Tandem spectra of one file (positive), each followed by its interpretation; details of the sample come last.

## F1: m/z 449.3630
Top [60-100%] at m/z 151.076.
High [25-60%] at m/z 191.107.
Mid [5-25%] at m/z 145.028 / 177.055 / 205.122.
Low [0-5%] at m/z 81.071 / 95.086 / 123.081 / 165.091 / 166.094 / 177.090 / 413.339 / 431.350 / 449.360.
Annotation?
Tentative composition C28H49O4+. Elutes at 10.2 min.

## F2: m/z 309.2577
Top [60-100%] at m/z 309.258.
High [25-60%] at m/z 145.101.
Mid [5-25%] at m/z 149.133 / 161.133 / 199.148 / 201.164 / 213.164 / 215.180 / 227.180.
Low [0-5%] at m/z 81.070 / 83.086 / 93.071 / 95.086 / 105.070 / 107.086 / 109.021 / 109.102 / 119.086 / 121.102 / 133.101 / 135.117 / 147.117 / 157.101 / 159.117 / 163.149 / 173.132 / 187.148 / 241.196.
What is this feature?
Ion formula C23H33+; adduct and structure open. Possibly formed in the source. Elutes at 8.4 min.

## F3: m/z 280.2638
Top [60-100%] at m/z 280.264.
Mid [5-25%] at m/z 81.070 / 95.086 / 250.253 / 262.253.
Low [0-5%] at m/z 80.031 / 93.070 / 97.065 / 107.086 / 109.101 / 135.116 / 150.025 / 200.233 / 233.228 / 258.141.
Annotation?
Fragment formulas: 262.253 C18H32N+, 250.253 C17H32N+, 95.086 C7H11+, 81.070 C6H9+. Ion formula C18H34NO+; adduct and structure open. Elutes at 8.5 min.

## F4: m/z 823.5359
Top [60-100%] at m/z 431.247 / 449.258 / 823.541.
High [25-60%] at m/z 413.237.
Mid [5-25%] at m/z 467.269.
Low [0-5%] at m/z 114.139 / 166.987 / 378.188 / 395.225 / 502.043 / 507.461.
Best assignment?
Unknown. Elutes at 9.0 min.

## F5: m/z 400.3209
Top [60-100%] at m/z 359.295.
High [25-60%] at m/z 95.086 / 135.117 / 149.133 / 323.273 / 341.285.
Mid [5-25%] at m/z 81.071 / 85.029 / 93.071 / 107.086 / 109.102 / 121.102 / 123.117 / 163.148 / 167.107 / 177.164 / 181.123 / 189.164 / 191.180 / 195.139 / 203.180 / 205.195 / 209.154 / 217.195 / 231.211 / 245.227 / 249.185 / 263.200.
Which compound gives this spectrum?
Ion formula C26H42NO2+; adduct and structure open. Elutes at 9.8 min.

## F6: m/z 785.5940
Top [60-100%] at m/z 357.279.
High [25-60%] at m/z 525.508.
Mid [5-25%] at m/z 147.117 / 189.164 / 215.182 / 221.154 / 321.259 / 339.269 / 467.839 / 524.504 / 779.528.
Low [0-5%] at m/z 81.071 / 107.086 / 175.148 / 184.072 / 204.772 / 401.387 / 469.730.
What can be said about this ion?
Ion formula C48H81O8+; adduct and structure open. Elutes at 9.0 min.

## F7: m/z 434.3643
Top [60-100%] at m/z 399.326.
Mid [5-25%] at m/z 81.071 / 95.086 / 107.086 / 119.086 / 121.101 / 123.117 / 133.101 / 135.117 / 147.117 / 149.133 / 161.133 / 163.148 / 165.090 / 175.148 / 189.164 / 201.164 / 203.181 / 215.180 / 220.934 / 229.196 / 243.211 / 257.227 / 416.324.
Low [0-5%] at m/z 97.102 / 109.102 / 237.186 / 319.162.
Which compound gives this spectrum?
Ion formula C27H48NO3+; adduct and structure open. Class: Steroids and steroid derivatives. Elutes at 8.8 min.
Possible structures for C27H44O3 [M+NH4]+ (probability): 3-hydroxy-5-cholestenoic acid, CC(CCCC(C)C1CCC2C3CC=C4CC(O)CCC4(C)C3CCC12C)C(=O)O (30%); other (70%)

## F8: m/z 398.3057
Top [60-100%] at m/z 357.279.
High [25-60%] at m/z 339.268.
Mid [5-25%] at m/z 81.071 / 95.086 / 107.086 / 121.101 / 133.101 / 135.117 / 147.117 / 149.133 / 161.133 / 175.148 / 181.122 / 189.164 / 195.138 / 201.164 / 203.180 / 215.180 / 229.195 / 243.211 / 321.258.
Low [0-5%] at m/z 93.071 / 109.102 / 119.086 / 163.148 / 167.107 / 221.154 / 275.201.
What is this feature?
Assigned ions: 357.279 C24H37O2+, 339.268 C24H35O+, 321.258 C24H33+. Tentative composition C26H40NO2+. Elutes at 8.9 min.

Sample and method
Organism or sample type: Mus musculus
Instrument: Q Exactive
Preparation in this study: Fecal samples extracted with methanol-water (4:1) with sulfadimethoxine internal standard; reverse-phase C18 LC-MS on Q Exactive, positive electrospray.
Material: feces
Time: day 82
Extract: methanol-water (4:1)
Health: healthy
Treatment: iron-deficient diet
Method: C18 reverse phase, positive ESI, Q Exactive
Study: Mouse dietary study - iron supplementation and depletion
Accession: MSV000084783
